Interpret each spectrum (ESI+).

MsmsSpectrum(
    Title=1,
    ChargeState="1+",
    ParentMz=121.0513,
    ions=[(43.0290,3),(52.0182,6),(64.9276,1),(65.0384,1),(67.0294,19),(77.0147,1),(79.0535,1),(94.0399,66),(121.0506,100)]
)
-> Putatively Purine (C5H4N4, [M+H]+): c1ncc2nc[nH]c2n1. (Organoheterocyclic compounds > Imidazopyrimidines).
Fragment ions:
  121.0506 = precursor
  94.0399 = C4H4N3+ (HCN lost)
  67.0294 = C3H3N2+ (C2H2N2 lost)
  52.0182 = C3H2N+ (C2H3N3 lost)

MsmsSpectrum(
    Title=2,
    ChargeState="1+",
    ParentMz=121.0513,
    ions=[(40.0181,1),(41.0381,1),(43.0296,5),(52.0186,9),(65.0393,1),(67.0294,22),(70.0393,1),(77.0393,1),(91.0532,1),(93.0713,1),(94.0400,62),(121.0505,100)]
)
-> [M+H]+, C5H4N4, c1ncc2nc[nH]c2n1, Purine [level 2].
Fragment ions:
  121.0505 = precursor
  94.0400 = C4H4N3+ (HCN lost)
  67.0294 = C3H3N2+ (C2H2N2 lost)
  52.0186 = C3H2N+ (C2H3N3 lost)
  40.0181 = C2H2N+ (C3H3N3 lost)

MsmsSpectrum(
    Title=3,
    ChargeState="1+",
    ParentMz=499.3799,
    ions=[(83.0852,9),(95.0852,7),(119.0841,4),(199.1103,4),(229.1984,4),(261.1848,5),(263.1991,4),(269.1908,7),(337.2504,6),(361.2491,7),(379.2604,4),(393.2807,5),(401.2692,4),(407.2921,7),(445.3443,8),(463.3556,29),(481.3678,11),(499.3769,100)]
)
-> Ion formula C32H51O4+; adduct and structure open. Confidence 0.98.
Fragment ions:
  499.3769 = precursor
  481.3678 = C32H49O3+ (H2O lost)
  463.3556 = C32H47O2+ (2 H2O lost)
  445.3443 = C32H45O+ (3 H2O lost)
  401.2692 = C25H37O4+ (C7H14 lost)
  269.1908 = C19H25O+
  261.1848 = C17H25O2+
  95.0852 = C7H11+
  83.0852 = C6H11+

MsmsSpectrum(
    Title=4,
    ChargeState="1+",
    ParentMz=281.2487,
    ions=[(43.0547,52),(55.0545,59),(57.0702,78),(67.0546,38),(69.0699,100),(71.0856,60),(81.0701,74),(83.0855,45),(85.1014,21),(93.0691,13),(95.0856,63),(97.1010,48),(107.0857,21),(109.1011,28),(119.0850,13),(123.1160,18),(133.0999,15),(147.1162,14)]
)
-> Ion formula C18H33O2+; adduct and structure open. Confidence 1.00.
Fragment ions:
  147.1162 = C11H15+
  123.1160 = C9H15+
  119.0850 = C9H11+
  109.1011 = C8H13+
  107.0857 = C8H11+
  97.1010 = C7H13+
  95.0856 = C7H11+
  93.0691 = C7H9+
  85.1014 = C6H13+
  83.0855 = C6H11+
  81.0701 = C6H9+
  71.0856 = C5H11+
  69.0699 = C5H9+
  67.0546 = C5H7+
  57.0702 = C4H9+
  55.0545 = C4H7+
  43.0547 = C3H7+

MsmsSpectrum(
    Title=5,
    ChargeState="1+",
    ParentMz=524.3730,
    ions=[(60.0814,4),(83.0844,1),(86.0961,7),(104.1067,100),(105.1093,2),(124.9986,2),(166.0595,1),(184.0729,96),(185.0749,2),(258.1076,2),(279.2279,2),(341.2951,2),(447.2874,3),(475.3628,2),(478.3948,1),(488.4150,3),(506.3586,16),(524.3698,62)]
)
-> LPC 18:0, C26H54NO7P, [M+H]+; lysophosphatidylcholine by its class-specific fragments.
Fragment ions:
  524.3698 = precursor
  506.3586 = C26H53NO6P+ (H2O lost)
  184.0729 = C5H15NO4P+
  104.1067 = C5H14NO+
  86.0961 = C5H12N+
  60.0814 = C3H10N+

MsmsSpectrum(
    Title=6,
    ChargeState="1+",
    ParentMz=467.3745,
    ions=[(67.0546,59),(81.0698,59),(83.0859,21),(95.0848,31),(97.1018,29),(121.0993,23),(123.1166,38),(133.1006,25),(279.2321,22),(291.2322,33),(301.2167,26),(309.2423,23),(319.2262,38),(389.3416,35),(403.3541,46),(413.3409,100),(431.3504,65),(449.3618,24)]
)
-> Ion formula C28H51O5+; adduct and structure open. Confidence 0.97.
Fragment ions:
  449.3618 = C28H49O4+ (H2O lost)
  431.3504 = C28H47O3+ (2 H2O lost)
  413.3409 = C28H45O2+ (3 H2O lost)
  389.3416 = C26H45O2+ (C2H6O3 lost)
  309.2423 = C19H33O3+
  291.2322 = C19H31O2+
  279.2321 = C18H31O2+
  133.1006 = C10H13+
  123.1166 = C9H15+
  97.1018 = C7H13+
  95.0848 = C7H11+
  83.0859 = C6H11+
  81.0698 = C6H9+
  67.0546 = C5H7+

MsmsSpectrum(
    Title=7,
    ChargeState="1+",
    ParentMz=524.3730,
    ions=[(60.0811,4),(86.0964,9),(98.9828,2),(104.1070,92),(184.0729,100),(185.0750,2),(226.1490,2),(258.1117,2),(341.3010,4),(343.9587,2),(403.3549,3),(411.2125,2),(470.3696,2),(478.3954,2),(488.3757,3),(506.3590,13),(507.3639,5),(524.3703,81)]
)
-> Level 3: LPC 18:0 | C26H54NO7P | [M+H]+.
Fragment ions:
  524.3703 = precursor
  506.3590 = C26H53NO6P+ (H2O lost)
  184.0729 = C5H15NO4P+
  104.1070 = C5H14NO+
  86.0964 = C5H12N+

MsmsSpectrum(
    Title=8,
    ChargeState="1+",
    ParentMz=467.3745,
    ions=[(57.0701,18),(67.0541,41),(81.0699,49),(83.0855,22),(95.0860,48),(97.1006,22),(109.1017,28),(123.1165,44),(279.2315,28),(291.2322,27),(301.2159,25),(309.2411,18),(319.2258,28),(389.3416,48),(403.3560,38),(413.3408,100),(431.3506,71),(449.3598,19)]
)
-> Ion formula C28H51O5+; adduct and structure open. Confidence 0.97.
Fragment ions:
  431.3506 = C28H47O3+ (2 H2O lost)
  413.3408 = C28H45O2+ (3 H2O lost)
  403.3560 = C27H47O2+ (CH2O2 + H2O lost)
  389.3416 = C26H45O2+ (C2H6O3 lost)
  309.2411 = C19H33O3+
  291.2322 = C19H31O2+
  279.2315 = C18H31O2+
  123.1165 = C9H15+
  109.1017 = C8H13+
  97.1006 = C7H13+
  95.0860 = C7H11+
  83.0855 = C6H11+
  81.0699 = C6H9+
  67.0541 = C5H7+
  57.0701 = C4H9+

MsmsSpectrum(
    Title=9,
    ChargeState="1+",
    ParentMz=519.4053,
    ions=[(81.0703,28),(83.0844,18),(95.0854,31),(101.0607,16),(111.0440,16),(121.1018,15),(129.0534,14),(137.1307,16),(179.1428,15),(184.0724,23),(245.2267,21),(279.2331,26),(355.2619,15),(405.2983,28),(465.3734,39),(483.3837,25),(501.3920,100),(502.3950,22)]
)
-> Best ion formula, uncertain: C32H55O5+. Confidence 0.69.
Fragment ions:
  501.3920 = C32H53O4+ (H2O lost)
  483.3837 = C32H51O3+ (2 H2O lost)
  465.3734 = C32H49O2+ (3 H2O lost)
  405.2983 = C25H41O4+
  245.2267 = C18H29+
  184.0724 = C9H12O4+•
  179.1428 = C12H19O+
  121.1018 = C9H13+
  111.0440 = C6H7O2+
  95.0854 = C7H11+
  83.0844 = C6H11+
  81.0703 = C6H9+

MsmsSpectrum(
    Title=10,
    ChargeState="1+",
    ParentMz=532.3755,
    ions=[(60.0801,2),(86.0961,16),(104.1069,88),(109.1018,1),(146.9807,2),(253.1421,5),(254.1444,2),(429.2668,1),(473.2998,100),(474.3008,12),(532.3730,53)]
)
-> C26H56NO6P, seen as [M+Na]+: LPC O-18:0. Belongs to ether lysophosphatidylcholine.
Fragment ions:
  532.3730 = precursor
  473.2998 = C23H47NaO6P+ (C3H9N lost)
  146.9807 = C2H5NaO4P+
  104.1069 = C5H14NO+
  86.0961 = C5H12N+

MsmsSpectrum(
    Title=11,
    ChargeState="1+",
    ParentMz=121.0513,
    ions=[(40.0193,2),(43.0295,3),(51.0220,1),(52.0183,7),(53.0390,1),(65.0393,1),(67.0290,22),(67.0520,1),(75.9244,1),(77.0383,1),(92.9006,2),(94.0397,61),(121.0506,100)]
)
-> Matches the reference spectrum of Purine. Formula C5H4N4, ion [M+H]+, structure c1ncc2nc[nH]c2n1. Compound class: Organoheterocyclic compounds / Imidazopyrimidines.
Fragment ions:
  121.0506 = precursor
  94.0397 = C4H4N3+ (HCN lost)
  67.0290 = C3H3N2+ (C2H2N2 lost)
  52.0183 = C3H2N+ (C2H3N3 lost)

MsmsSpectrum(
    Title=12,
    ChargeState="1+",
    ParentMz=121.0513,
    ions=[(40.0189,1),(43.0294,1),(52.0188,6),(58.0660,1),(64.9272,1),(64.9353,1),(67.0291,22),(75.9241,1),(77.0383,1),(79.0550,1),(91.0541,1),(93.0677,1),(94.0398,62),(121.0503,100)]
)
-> [M+H]+ of Purine (C5H4N4); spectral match. c1ncc2nc[nH]c2n1.
Fragment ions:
  121.0503 = precursor
  94.0398 = C4H4N3+ (HCN lost)
  67.0291 = C3H3N2+ (C2H2N2 lost)
  52.0188 = C3H2N+ (C2H3N3 lost)
  40.0189 = C2H2N+ (C3H3N3 lost)

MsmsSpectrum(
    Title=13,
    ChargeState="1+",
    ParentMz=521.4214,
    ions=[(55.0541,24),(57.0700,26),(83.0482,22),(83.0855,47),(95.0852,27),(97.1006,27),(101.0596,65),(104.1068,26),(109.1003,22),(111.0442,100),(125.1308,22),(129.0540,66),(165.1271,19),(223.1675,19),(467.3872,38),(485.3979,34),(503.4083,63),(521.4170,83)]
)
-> The ion is best explained as C32H57O5+.
Fragment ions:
  521.4170 = precursor
  503.4083 = C32H55O4+ (H2O lost)
  485.3979 = C32H53O3+ (2 H2O lost)
  467.3872 = C32H51O2+ (3 H2O lost)
  165.1271 = C11H17O+
  129.0540 = C6H9O3+
  111.0442 = C6H7O2+
  109.1003 = C8H13+
  101.0596 = C5H9O2+
  97.1006 = C7H13+
  95.0852 = C7H11+
  83.0855 = C6H11+
  83.0482 = C5H7O+
  57.0700 = C4H9+
  55.0541 = C4H7+

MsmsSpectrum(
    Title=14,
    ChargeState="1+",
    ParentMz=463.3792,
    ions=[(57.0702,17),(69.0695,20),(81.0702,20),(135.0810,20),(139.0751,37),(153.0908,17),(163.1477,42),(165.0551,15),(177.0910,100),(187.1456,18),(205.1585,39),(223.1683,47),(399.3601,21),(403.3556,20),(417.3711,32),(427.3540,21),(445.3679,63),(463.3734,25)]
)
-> Ion formula C29H51O4+; adduct and structure open. Confidence 0.92.
Fragment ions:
  463.3734 = precursor
  445.3679 = C29H49O3+ (H2O lost)
  417.3711 = C28H49O2+ (CH2O2 lost)
  403.3556 = C27H47O2+ (C2H4O2 lost)
  399.3601 = C28H47O+ (CH2O2 + H2O lost)
  223.1683 = C14H23O2+
  205.1585 = C14H21O+
  177.0910 = C11H13O2+
  165.0551 = C9H9O3+
  163.1477 = C12H19+
  153.0908 = C9H13O2+
  139.0751 = C8H11O2+
  135.0810 = C9H11O+
  81.0702 = C6H9+
  69.0695 = C5H9+
  57.0702 = C4H9+

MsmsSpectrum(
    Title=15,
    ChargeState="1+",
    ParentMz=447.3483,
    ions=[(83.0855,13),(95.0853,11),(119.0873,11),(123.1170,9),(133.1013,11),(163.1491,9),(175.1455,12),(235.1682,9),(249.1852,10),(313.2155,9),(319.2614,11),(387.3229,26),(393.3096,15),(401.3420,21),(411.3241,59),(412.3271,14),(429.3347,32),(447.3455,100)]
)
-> Ion formula C28H47O4+; adduct and structure open. Confidence 0.97.
Fragment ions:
  447.3455 = precursor
  429.3347 = C28H45O3+ (H2O lost)
  411.3241 = C28H43O2+ (2 H2O lost)
  401.3420 = C27H45O2+ (CH2O2 lost)
  249.1852 = C16H25O2+
  235.1682 = C15H23O2+
  133.1013 = C10H13+
  123.1170 = C9H15+
  95.0853 = C7H11+
  83.0855 = C6H11+

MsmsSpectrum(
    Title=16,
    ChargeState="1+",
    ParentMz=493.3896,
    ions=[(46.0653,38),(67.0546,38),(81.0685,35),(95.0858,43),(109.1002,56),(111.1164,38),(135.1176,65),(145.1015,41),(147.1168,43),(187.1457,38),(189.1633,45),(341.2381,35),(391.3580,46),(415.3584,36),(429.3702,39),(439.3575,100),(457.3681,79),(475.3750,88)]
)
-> Ion formula C30H53O5+; adduct and structure open. Confidence 0.95.
Possible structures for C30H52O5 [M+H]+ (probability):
  0.23 protopanaxatriol oxide II, CC(C)(O)C1CCC(C)(C2CCC3(C)C2C(O)CC2C4(C)CCC(O)C(C)(C)C4C(O)CC23C)O1
  0.16 CC(C)(O)C1CCC(C)(C2CCC3(C)C2C(O)CC2C4(C)CC(O)C(O)C(C)(C)C4CCC23C)O1
  0.61 not listed
Fragment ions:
  457.3681 = C30H49O3+ (2 H2O lost)
  439.3575 = C30H47O2+ (3 H2O lost)
  391.3580 = C26H47O2+
  189.1633 = C14H21+
  147.1168 = C11H15+
  145.1015 = C11H13+
  135.1176 = C10H15+
  111.1164 = C8H15+
  109.1002 = C8H13+
  95.0858 = C7H11+
  67.0546 = C5H7+

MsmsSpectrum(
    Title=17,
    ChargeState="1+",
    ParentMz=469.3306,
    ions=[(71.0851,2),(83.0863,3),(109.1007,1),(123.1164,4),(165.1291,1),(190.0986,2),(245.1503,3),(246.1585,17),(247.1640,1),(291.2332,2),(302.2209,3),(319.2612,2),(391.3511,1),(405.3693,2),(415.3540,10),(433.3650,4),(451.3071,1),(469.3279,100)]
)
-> Ion formula C28H46NaO4+; adduct and structure open. Another ion of the same compound would help confirm this. Confidence 0.91.
Fragment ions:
  469.3279 = precursor
  319.2612 = C19H36NaO2+
  245.1503 = C14H22NaO2+
  190.0986 = C12H14O2+•
  123.1164 = C9H15+
  109.1007 = C8H13+
  83.0863 = C6H11+
  71.0851 = C5H11+

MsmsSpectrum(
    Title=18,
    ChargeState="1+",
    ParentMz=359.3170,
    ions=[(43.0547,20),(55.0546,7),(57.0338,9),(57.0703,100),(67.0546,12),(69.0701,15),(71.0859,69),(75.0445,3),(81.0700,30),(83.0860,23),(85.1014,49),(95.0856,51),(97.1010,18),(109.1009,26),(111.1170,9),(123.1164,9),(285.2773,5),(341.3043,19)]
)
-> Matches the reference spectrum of MG 18:0: C21H42O4, ion [M+H]+.
Fragment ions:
  341.3043 = C21H41O3+ (H2O lost)
  285.2773 = C18H37O2+ (C3H6O2 lost)
  123.1164 = C9H15+
  111.1170 = C8H15+
  109.1009 = C8H13+
  97.1010 = C7H13+
  95.0856 = C7H11+
  85.1014 = C6H13+
  83.0860 = C6H11+
  81.0700 = C6H9+
  75.0445 = C3H7O2+
  71.0859 = C5H11+
  69.0701 = C5H9+
  67.0546 = C5H7+
  57.0703 = C4H9+
  57.0338 = C3H5O+
  55.0546 = C4H7+

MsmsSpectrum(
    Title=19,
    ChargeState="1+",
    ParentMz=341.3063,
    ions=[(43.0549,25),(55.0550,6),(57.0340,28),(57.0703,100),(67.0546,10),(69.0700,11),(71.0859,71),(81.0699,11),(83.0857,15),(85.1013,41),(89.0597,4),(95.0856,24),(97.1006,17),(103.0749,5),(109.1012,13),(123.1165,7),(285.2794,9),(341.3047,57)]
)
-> Ion formula C21H41O3+; adduct and structure open. Likely class: Glycerolipids. Confidence 1.00.
Fragment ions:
  341.3047 = precursor
  285.2794 = C18H37O2+ (C3H4O lost)
  123.1165 = C9H15+
  109.1012 = C8H13+
  103.0749 = C5H11O2+
  97.1006 = C7H13+
  95.0856 = C7H11+
  85.1013 = C6H13+
  83.0857 = C6H11+
  81.0699 = C6H9+
  71.0859 = C5H11+
  69.0700 = C5H9+
  67.0546 = C5H7+
  57.0703 = C4H9+
  57.0340 = C3H5O+
  55.0550 = C4H7+
  43.0549 = C3H7+

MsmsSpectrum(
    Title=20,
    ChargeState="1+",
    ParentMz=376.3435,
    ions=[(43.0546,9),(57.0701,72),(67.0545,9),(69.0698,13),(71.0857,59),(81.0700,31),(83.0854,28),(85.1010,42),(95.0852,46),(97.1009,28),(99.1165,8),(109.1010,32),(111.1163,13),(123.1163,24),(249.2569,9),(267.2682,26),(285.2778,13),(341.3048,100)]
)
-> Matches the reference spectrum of MG 18:0: C21H42O4, ion [M+NH4]+.
Fragment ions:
  341.3048 = C21H41O3+ (H2O + NH3 lost)
  285.2778 = C18H37O2+ (C3H9NO2 lost)
  267.2682 = C18H35O+
  249.2569 = C18H33+
  123.1163 = C9H15+
  111.1163 = C8H15+
  109.1010 = C8H13+
  99.1165 = C7H15+
  97.1009 = C7H13+
  95.0852 = C7H11+
  85.1010 = C6H13+
  83.0854 = C6H11+
  81.0700 = C6H9+
  71.0857 = C5H11+

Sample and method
Organism or sample type: Homo sapiens
Instrument: 6545 Q-TOF LC/MS
Study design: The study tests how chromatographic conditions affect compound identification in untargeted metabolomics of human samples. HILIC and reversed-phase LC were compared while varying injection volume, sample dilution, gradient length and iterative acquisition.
This injection: dose: 10 uL injection
Dataset: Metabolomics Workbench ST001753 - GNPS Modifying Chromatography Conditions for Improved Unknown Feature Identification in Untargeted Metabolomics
